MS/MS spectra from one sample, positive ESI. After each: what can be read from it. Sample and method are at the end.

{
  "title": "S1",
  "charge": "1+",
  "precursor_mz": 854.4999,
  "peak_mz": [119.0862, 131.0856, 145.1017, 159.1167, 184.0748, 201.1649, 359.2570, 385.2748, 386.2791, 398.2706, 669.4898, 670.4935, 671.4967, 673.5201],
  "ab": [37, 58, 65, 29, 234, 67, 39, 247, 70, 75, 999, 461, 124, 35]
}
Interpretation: Lipid PS 42:11 (C48H72NO10P, [M+H]+); chains and positions are not fixed. RT 9.8 min.

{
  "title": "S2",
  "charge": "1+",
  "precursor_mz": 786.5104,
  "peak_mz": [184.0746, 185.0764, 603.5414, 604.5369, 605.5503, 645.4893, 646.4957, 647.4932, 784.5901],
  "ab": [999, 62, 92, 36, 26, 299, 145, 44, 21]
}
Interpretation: Ion formula C45H73NO8P+; adduct and structure open. RT 9.9 min.

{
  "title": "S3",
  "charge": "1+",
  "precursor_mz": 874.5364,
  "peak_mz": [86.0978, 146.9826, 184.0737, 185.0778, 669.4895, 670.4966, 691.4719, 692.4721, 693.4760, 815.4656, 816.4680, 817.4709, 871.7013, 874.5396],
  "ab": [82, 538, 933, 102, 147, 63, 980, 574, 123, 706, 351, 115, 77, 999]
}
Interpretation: Ion formula C50H78NNaO8P+; adduct and structure open. RT 9.9 min.

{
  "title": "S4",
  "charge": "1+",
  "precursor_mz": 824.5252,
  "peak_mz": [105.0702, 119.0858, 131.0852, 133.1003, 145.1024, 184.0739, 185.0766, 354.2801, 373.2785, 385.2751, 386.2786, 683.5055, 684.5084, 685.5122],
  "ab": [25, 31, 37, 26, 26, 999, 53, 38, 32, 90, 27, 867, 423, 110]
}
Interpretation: Precursor ion composition C48H75NO8P+; no structure assigned. RT 9.9 min.

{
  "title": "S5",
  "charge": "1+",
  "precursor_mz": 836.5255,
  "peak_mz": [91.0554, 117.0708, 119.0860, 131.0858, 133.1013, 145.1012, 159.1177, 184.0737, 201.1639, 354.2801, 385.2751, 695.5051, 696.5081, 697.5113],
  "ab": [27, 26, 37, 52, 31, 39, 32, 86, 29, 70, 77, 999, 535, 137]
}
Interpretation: Ion formula C49H75NO8P+; adduct and structure open. RT 10.0 min.

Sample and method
Source given for the study: food metagenome
Mass spectrometer: maXis
Study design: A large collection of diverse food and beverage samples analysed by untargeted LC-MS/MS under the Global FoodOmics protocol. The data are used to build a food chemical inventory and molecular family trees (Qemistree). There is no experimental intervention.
Material: kaplin smelt 18
Method: dilution 5x
Study: GFOP - subsets - Qemistree
Accession: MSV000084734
